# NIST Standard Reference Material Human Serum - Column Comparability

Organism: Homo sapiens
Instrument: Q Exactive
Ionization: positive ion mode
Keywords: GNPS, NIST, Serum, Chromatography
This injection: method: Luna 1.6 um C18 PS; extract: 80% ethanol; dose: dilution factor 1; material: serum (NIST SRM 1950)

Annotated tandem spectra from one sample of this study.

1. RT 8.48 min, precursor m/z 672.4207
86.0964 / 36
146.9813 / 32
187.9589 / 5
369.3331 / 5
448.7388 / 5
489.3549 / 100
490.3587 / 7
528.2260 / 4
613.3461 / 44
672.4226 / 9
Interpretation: [M+Na]+ of PC 25:1;O, C33H64NO9P. Confidence 0.94.
Assigned peaks: m/z 86.0964 C5H12N+ | m/z 146.9813 C2H5NaO4P+ | m/z 187.9589 CH3NO8P+ | m/z 489.3549 C28H50NaO5+ | m/z 613.3461 C30H55NaO9P+ (C3H9N lost) | m/z 672.4226 precursor

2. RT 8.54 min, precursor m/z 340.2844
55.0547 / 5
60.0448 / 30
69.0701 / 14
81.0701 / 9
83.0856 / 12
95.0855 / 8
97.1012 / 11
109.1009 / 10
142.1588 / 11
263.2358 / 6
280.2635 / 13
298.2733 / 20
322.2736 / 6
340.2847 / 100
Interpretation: The ion is C20H38NO3+. Confidence 1.00.
Assigned peaks: m/z 55.0547 C4H7+ | m/z 60.0448 C2H6NO+ | m/z 69.0701 C5H9+ | m/z 81.0701 C6H9+ | m/z 83.0856 C6H11+ | m/z 95.0855 C7H11+ | m/z 97.1012 C7H13+ | m/z 109.1009 C8H13+ | m/z 142.1588 C9H20N+ | m/z 263.2358 C18H31O+ (C2H7NO2 lost) | m/z 280.2635 C18H34NO+ (C2H4O2 lost) | m/z 298.2733 C18H36NO2+ (C2H2O lost) | m/z 322.2736 C20H36NO2+ (H2O lost) | m/z 340.2847 precursor

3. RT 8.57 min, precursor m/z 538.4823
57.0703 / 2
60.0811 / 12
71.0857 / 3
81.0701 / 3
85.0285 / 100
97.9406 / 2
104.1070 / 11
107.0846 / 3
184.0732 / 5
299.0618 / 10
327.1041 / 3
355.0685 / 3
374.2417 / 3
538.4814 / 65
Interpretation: The ion is C33H64NO4+. Confidence 0.98.
Assigned peaks: m/z 60.0811 C3H10N+ | m/z 85.0285 C4H5O2+ | m/z 104.1070 C5H14NO+ | m/z 538.4814 precursor

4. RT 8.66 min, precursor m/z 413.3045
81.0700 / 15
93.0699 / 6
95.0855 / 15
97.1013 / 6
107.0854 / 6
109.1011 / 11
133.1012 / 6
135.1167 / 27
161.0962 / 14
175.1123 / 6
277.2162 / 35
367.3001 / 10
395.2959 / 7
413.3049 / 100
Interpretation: The ion is C27H41O3+. Confidence 1.00.
Assigned peaks: m/z 81.0700 C6H9+ | m/z 93.0699 C7H9+ | m/z 95.0855 C7H11+ | m/z 97.1013 C7H13+ | m/z 107.0854 C8H11+ | m/z 109.1011 C8H13+ | m/z 133.1012 C10H13+ | m/z 135.1167 C10H15+ | m/z 161.0962 C11H13O+ | m/z 175.1123 C12H15O+ | m/z 277.2162 C18H29O2+ | m/z 367.3001 C26H39O+ (CH2O2 lost) | m/z 395.2959 C27H39O2+ (H2O lost) | m/z 413.3049 precursor

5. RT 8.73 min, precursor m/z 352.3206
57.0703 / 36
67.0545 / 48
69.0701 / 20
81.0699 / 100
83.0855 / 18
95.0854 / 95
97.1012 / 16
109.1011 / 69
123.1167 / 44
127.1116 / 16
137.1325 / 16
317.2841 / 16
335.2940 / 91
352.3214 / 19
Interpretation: The ion is C22H42NO2+. Class: Fatty Acyls. Confidence 1.00.
Assigned peaks: m/z 57.0703 C4H9+ | m/z 67.0545 C5H7+ | m/z 69.0701 C5H9+ | m/z 81.0699 C6H9+ | m/z 83.0855 C6H11+ | m/z 95.0854 C7H11+ | m/z 97.1012 C7H13+ | m/z 109.1011 C8H13+ | m/z 123.1167 C9H15+ | m/z 127.1116 C8H15O+ | m/z 137.1325 C10H17+ | m/z 317.2841 C22H37O+ (H2O + NH3 lost) | m/z 335.2940 C22H39O2+ (NH3 lost) | m/z 352.3214 precursor

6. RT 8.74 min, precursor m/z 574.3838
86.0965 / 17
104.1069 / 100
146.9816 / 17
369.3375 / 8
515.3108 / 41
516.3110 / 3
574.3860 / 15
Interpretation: Ion C28H58NNaO7P+, likely [M+Na]+ of C28H58NO7P; structure open. Confidence 0.99.
Assigned peaks: m/z 86.0965 C5H12N+ | m/z 104.1069 C5H14NO+ | m/z 146.9816 C2H5NaO4P+ | m/z 369.3375 C23H45O3+ | m/z 515.3108 C25H49NaO7P+ (C3H9N lost) | m/z 574.3860 precursor

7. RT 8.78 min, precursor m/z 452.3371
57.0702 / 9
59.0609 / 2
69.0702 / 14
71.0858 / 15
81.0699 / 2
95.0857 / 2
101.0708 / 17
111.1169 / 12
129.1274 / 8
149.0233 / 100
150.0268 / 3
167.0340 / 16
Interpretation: Ion C26H46NO5+, likely [M+NH4]+ of C26H42O5; structure open. Confidence 0.97.
Assigned peaks: m/z 57.0702 C4H9+ | m/z 69.0702 C5H9+ | m/z 71.0858 C5H11+ | m/z 111.1169 C8H15+ | m/z 129.1274 C8H17O+ | m/z 149.0233 C8H5O3+ | m/z 167.0340 C8H7O4+

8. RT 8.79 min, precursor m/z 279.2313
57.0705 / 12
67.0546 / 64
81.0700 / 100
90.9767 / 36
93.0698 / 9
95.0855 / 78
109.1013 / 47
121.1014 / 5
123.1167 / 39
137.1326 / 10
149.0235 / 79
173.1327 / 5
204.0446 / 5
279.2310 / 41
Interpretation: The ion is C18H31O2+. Confidence 1.00.
Assigned peaks: m/z 57.0705 C4H9+ | m/z 67.0546 C5H7+ | m/z 81.0700 C6H9+ | m/z 93.0698 C7H9+ | m/z 95.0855 C7H11+ | m/z 109.1013 C8H13+ | m/z 121.1014 C9H13+ | m/z 123.1167 C9H15+ | m/z 137.1326 C10H17+ | m/z 279.2310 precursor

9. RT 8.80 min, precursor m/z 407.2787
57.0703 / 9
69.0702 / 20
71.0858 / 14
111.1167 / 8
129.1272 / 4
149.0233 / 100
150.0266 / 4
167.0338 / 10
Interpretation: Ion C24H39O5+, likely [M+H]+ of C24H38O5; structure open. Confidence 0.97.
Assigned peaks: m/z 57.0703 C4H9+ | m/z 69.0702 C5H9+ | m/z 71.0858 C5H11+ | m/z 111.1167 C8H15+ | m/z 129.1272 C8H17O+ | m/z 149.0233 C8H5O3+ | m/z 167.0338 C8H7O4+

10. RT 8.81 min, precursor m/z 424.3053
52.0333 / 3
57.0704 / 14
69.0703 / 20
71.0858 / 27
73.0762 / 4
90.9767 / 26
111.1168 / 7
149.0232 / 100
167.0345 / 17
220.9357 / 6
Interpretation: Ion C24H42NO5+, likely [M+NH4]+ of C24H38O5; structure open. Confidence 0.97.
Assigned peaks: m/z 57.0704 C4H9+ | m/z 69.0703 C5H9+ | m/z 71.0858 C5H11+ | m/z 111.1168 C8H15+ | m/z 149.0232 C8H5O3+ | m/z 167.0345 C8H7O4+

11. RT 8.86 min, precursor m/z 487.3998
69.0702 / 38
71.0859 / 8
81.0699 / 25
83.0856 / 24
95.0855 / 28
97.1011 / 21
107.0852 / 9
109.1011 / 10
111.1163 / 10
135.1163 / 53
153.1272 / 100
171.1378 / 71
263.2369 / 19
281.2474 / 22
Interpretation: Ion C28H55O6+, likely [M+H]+ of C28H54O6; structure open. Class: Fatty Acyls. Confidence 0.96.
Chance of each structure for C28H54O6 [M+H]+: CCCCCCCCC(O)C(CCCCCCCC(=O)O)OC(=O)CC(C)CCCC(C)(C)O 0.14 | CCCCCCCCC(OC(=O)CC(C)CCCC(C)(C)O)C(O)CCCCCCCC(=O)O 0.08 | not listed 0.78
Assigned peaks: m/z 69.0702 C5H9+ | m/z 71.0859 C5H11+ | m/z 81.0699 C6H9+ | m/z 83.0856 C6H11+ | m/z 95.0855 C7H11+ | m/z 97.1011 C7H13+ | m/z 107.0852 C8H11+ | m/z 109.1011 C8H13+ | m/z 111.1163 C8H15+ | m/z 135.1163 C10H15+ | m/z 153.1272 C10H17O+ | m/z 171.1378 C10H19O2+ | m/z 263.2369 C18H31O+ | m/z 281.2474 C18H33O2+

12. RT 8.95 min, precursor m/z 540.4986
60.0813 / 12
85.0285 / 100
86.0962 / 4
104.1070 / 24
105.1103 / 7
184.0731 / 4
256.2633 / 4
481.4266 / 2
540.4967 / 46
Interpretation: Level 3: CAR 26:0 | C33H65NO4 | [M+H]+.
Assigned peaks: m/z 60.0813 C3H10N+ | m/z 85.0285 C4H5O2+ | m/z 86.0962 C5H12N+ | m/z 104.1070 C5H14NO+ | m/z 540.4967 precursor

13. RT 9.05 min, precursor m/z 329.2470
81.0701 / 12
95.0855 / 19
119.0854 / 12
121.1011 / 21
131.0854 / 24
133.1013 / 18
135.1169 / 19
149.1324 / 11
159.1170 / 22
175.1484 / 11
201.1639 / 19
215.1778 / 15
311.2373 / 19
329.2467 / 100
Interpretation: The ion is C22H33O2+. Confidence 1.00.
Assigned peaks: m/z 81.0701 C6H9+ | m/z 95.0855 C7H11+ | m/z 119.0854 C9H11+ | m/z 121.1011 C9H13+ | m/z 131.0854 C10H11+ | m/z 133.1013 C10H13+ | m/z 135.1169 C10H15+ | m/z 149.1324 C11H17+ | m/z 159.1170 C12H15+ | m/z 175.1484 C13H19+ | m/z 201.1639 C15H21+ | m/z 311.2373 C22H31O+ (H2O lost) | m/z 329.2467 precursor

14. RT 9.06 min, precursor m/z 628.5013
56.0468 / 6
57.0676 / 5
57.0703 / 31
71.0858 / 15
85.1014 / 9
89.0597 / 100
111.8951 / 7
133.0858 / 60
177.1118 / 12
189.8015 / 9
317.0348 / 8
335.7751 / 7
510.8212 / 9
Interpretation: Ion C32H70NO10+, likely [M+NH4]+ of C32H66O10; structure open. Confidence 0.90.
Chance of each structure for C32H66O10 [M+NH4]+: CCCCCCCCCCCCCCOCCOCCOCCOCCOCCOCCOCCOCCOCCO 0.50 | not listed 0.50
Assigned peaks: m/z 57.0703 C4H9+ | m/z 71.0858 C5H11+ | m/z 85.1014 C6H13+ | m/z 89.0597 C4H9O2+ | m/z 133.0858 C6H13O3+ | m/z 177.1118 C8H17O4+

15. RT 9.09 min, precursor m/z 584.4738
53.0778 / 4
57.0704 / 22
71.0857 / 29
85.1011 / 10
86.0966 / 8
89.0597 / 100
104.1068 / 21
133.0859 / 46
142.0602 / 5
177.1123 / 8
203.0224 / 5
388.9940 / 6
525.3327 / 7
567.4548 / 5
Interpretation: The ion is C30H66NO9+. Confidence 1.00.
Assigned peaks: m/z 57.0704 C4H9+ | m/z 71.0857 C5H11+ | m/z 85.1011 C6H13+ | m/z 89.0597 C4H9O2+ | m/z 133.0859 C6H13O3+ | m/z 177.1123 C8H17O4+

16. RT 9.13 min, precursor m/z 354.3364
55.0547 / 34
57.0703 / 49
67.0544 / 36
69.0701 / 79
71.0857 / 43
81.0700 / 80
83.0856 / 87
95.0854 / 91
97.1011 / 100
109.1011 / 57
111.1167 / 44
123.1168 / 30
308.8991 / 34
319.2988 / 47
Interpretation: The ion is C22H44NO2+. Confidence 1.00.
Assigned peaks: m/z 55.0547 C4H7+ | m/z 57.0703 C4H9+ | m/z 67.0544 C5H7+ | m/z 69.0701 C5H9+ | m/z 71.0857 C5H11+ | m/z 81.0700 C6H9+ | m/z 83.0856 C6H11+ | m/z 95.0854 C7H11+ | m/z 97.1011 C7H13+ | m/z 109.1011 C8H13+ | m/z 111.1167 C8H15+ | m/z 123.1168 C9H15+ | m/z 319.2988 C22H39O+ (H2O + NH3 lost)

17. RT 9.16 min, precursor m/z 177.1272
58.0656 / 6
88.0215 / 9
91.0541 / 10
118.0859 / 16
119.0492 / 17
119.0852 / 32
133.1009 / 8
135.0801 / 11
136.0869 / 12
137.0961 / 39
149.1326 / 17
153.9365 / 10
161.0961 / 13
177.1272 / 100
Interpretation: The ion is C12H17O+. Confidence 0.99.
Assigned peaks: m/z 91.0541 C7H7+ (C5H10O lost) | m/z 119.0492 C8H7O+ (C4H10 lost) | m/z 119.0852 C9H11+ (C3H6O lost) | m/z 133.1009 C10H13+ (C2H4O lost) | m/z 135.0801 C9H11O+ (C3H6 lost) | m/z 137.0961 C9H13O+ (C3H4 lost) | m/z 149.1326 C11H17+ (CO lost) | m/z 161.0961 C11H13O+ (CH4 lost) | m/z 177.1272 precursor

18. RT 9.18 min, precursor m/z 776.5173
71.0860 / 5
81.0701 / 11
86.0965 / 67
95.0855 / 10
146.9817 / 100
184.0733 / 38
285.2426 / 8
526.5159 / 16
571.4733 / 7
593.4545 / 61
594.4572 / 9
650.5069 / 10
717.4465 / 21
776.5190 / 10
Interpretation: Ion C42H76NNaO8P+, likely [M+Na]+ of C42H76NO8P; structure open. Confidence 0.95.
Assigned peaks: m/z 71.0860 C5H11+ | m/z 81.0701 C6H9+ | m/z 86.0965 C5H12N+ | m/z 95.0855 C7H11+ | m/z 146.9817 C2H5NaO4P+ | m/z 285.2426 C17H33O3+ | m/z 571.4733 C37H63O4+ | m/z 717.4465 C39H67NaO8P+ (C3H9N lost) | m/z 776.5190 precursor

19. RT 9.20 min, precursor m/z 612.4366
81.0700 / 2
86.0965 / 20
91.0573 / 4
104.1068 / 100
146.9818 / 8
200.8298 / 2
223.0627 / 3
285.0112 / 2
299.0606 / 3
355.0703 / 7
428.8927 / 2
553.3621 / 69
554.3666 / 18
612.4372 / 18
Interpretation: The ion is C32H64NNaO6P+. Class: Glycerophospholipids. This ion alone may not settle the call. Confidence 0.91.
Assigned peaks: m/z 86.0965 C5H12N+ | m/z 104.1068 C5H14NO+ | m/z 146.9818 C2H5NaO4P+ | m/z 553.3621 C29H55NaO6P+ (C3H9N lost) | m/z 612.4372 precursor

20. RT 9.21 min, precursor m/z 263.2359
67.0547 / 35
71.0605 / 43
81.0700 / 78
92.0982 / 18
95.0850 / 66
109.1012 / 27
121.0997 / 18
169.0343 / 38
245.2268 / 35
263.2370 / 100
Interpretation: The ion is C18H31O+. Confidence 0.95.
Chance of each structure for C18H30O [M+H]+: CC12CCC3C4CCCCC4CCC3C1CCC2O 0.09 | CC12CCCC1C1CCC3C(O)CCC3(C)C1CC2 0.05 | CC12CCCC1C1CCC3CCC(O)CC3C1CC2 0.04 | not listed 0.82
Assigned peaks: m/z 67.0547 C5H7+ | m/z 81.0700 C6H9+ | m/z 95.0850 C7H11+ | m/z 109.1012 C8H13+ | m/z 245.2268 C18H29+ (H2O lost) | m/z 263.2370 precursor

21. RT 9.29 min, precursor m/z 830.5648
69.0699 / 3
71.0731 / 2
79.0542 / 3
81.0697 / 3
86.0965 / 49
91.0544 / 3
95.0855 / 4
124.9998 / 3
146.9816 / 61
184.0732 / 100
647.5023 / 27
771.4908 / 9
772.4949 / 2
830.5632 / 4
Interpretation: The ion is C46H82NNaO8P+. Confidence 0.92.
Assigned peaks: m/z 86.0965 C5H12N+ | m/z 146.9816 C2H5NaO4P+ | m/z 771.4908 C43H73NaO8P+ (C3H9N lost) | m/z 830.5632 precursor

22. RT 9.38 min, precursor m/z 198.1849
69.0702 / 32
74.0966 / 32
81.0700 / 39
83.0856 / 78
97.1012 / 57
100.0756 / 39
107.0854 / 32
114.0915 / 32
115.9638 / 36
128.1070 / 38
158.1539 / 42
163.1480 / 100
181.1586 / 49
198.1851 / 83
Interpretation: The ion is C12H24NO+. Possibly formed in the source. Confidence 1.00.
Assigned peaks: m/z 69.0702 C5H9+ | m/z 74.0966 C4H12N+ | m/z 81.0700 C6H9+ | m/z 83.0856 C6H11+ | m/z 97.1012 C7H13+ | m/z 100.0756 C5H10NO+ (C7H14 lost) | m/z 107.0854 C8H11+ (C4H13NO lost) | m/z 114.0915 C6H12NO+ (C6H12 lost) | m/z 128.1070 C7H14NO+ (C5H10 lost) | m/z 158.1539 C9H20NO+ (C3H4 lost) | m/z 163.1480 C12H19+ (H2O + NH3 lost) | m/z 181.1586 C12H21O+ (NH3 lost) | m/z 198.1851 precursor

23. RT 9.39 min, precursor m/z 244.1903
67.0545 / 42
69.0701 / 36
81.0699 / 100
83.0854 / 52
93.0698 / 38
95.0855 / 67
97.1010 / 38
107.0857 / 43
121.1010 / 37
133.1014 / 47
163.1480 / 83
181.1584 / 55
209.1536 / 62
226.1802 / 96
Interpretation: Level 3: related to the [M+H]+ ion of Brassylic acid, O=C(O)CCCCCCCCCCCC(=O)O, with +HN -O (-0.9840 Da). 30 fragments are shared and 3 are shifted. Ion C13H26NO3+, neutral C13H25NO3. Most simply O replaced by NH (such as acid to amide), position undetermined. The formula is firmer than the structure.
Assigned peaks: m/z 67.0545 C5H7+ | m/z 69.0701 C5H9+ | m/z 81.0699 C6H9+ | m/z 83.0854 C6H11+ | m/z 93.0698 C7H9+ | m/z 95.0855 C7H11+ | m/z 97.1010 C7H13+ | m/z 107.0857 C8H11+ | m/z 121.1010 C9H13+ | m/z 163.1480 C12H19+ (CH7NO3 lost) | m/z 181.1584 C12H21O+ (CH5NO2 lost) | m/z 209.1536 C13H21O2+ (H2O + NH3 lost) | m/z 226.1802 C13H24NO2+ (H2O lost)

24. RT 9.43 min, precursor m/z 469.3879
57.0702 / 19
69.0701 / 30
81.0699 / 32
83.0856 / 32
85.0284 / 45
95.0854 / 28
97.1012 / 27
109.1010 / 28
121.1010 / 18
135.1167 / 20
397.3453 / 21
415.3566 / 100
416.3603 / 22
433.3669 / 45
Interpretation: Level 3: related to MG 24:1, with +CO (+27.9949 Da). (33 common, 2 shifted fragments) Formula C28H52O5, [M+H]+. The scaffold is a hypothesis.
Assigned peaks: m/z 57.0702 C4H9+ | m/z 69.0701 C5H9+ | m/z 81.0699 C6H9+ | m/z 83.0856 C6H11+ | m/z 85.0284 C4H5O2+ | m/z 95.0854 C7H11+ | m/z 97.1012 C7H13+ | m/z 109.1010 C8H13+ | m/z 121.1010 C9H13+ | m/z 135.1167 C10H15+

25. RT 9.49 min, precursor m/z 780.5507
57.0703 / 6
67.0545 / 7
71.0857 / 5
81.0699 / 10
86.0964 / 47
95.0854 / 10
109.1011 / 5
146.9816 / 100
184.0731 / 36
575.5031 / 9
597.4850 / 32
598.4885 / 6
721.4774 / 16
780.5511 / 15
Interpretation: The ion is C42H80NNaO8P+. Confidence 0.99.
Assigned peaks: m/z 57.0703 C4H9+ | m/z 67.0545 C5H7+ | m/z 71.0857 C5H11+ | m/z 81.0699 C6H9+ | m/z 86.0964 C5H12N+ | m/z 95.0854 C7H11+ | m/z 109.1011 C8H13+ | m/z 146.9816 C2H5NaO4P+ | m/z 721.4774 C39H71NaO8P+ (C3H9N lost) | m/z 780.5511 precursor

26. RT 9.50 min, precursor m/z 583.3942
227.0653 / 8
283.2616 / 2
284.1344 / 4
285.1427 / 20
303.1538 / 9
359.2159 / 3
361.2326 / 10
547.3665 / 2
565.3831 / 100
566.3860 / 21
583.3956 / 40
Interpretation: Level 4: C31H54N2O8 | [M+H]+.
Assigned peaks: m/z 227.0653 C9H11N2O5+ | m/z 303.1538 C13H23N2O6+ | m/z 361.2326 C17H33N2O6+ | m/z 565.3831 C31H53N2O7+ (H2O lost) | m/z 583.3956 precursor

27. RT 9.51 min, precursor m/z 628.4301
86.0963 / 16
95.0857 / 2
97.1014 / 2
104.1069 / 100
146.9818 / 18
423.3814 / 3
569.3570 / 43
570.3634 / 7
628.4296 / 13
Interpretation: [M+Na]+ of LPC 24:1, C32H64NO7P. Confidence 0.92.
Assigned peaks: m/z 86.0963 C5H12N+ | m/z 104.1069 C5H14NO+ | m/z 146.9818 C2H5NaO4P+ | m/z 569.3570 C29H55NaO7P+ (C3H9N lost) | m/z 628.4296 precursor

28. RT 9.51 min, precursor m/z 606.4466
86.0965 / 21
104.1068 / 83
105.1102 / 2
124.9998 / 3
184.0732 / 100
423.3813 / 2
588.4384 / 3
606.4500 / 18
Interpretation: [M+H]+ of LPC 24:1, C32H64NO7P (rule-based lipid annotation).
Assigned peaks: m/z 86.0965 C5H12N+ | m/z 104.1068 C5H14NO+ | m/z 184.0732 C5H15NO4P+ | m/z 606.4500 precursor

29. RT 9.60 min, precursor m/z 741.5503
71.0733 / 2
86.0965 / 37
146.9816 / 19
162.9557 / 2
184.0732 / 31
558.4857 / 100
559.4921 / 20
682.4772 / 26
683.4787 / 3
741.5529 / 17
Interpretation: Ion C39H79N2NaO7P+, likely [M+Na]+ of C39H79N2O7P; structure open. Class: Sphingolipids. Confidence 0.97.
Assigned peaks: m/z 86.0965 C5H12N+ | m/z 146.9816 C2H5NaO4P+ | m/z 682.4772 C36H70NNaO7P+ (C3H9N lost) | m/z 741.5529 precursor

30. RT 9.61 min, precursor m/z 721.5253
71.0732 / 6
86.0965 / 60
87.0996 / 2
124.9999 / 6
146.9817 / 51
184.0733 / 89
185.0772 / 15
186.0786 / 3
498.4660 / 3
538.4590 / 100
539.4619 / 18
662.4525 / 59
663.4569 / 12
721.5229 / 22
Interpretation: Ion C39H75N2NaO6P+, likely [M+Na]+ of C39H75N2O6P; structure open. Confidence 0.98.
Assigned peaks: m/z 86.0965 C5H12N+ | m/z 146.9817 C2H5NaO4P+ | m/z 662.4525 C36H66NNaO6P+ (C3H9N lost) | m/z 721.5229 precursor

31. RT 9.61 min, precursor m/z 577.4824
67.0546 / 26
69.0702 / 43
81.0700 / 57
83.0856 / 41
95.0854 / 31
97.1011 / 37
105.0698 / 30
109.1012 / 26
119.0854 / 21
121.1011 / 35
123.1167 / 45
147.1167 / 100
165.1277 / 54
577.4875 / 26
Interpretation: Best ion formula, uncertain: C36H65O5+. This ion alone may not settle the call. Confidence 0.87.
Assigned peaks: m/z 67.0546 C5H7+ | m/z 69.0702 C5H9+ | m/z 81.0700 C6H9+ | m/z 83.0856 C6H11+ | m/z 95.0854 C7H11+ | m/z 97.1011 C7H13+ | m/z 105.0698 C8H9+ | m/z 109.1012 C8H13+ | m/z 119.0854 C9H11+ | m/z 121.1011 C9H13+ | m/z 123.1167 C9H15+ | m/z 147.1167 C11H15+ | m/z 165.1277 C11H17O+ | m/z 577.4875 precursor

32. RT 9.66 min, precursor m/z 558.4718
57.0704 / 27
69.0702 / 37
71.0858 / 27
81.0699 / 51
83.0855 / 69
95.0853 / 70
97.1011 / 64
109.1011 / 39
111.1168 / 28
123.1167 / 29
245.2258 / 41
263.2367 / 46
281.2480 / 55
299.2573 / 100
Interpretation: Ion C32H64NO6+, likely [M+NH4]+ of C32H60O6; structure open. Confidence 0.92.
Assigned peaks: m/z 57.0704 C4H9+ | m/z 69.0702 C5H9+ | m/z 71.0858 C5H11+ | m/z 81.0699 C6H9+ | m/z 83.0855 C6H11+ | m/z 95.0853 C7H11+ | m/z 97.1011 C7H13+ | m/z 109.1011 C8H13+ | m/z 111.1168 C8H15+ | m/z 123.1167 C9H15+ | m/z 245.2258 C18H29+ | m/z 263.2367 C18H31O+ | m/z 281.2480 C18H33O2+ | m/z 299.2573 C18H35O3+

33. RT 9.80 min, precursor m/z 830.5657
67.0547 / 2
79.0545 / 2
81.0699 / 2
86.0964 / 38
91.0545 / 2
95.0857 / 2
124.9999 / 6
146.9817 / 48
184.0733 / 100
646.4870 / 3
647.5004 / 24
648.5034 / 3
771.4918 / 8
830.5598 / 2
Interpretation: The ion is C46H82NNaO8P+. Confidence 0.92.
Assigned peaks: m/z 86.0964 C5H12N+ | m/z 146.9817 C2H5NaO4P+ | m/z 771.4918 C43H73NaO8P+ (C3H9N lost) | m/z 830.5598 precursor
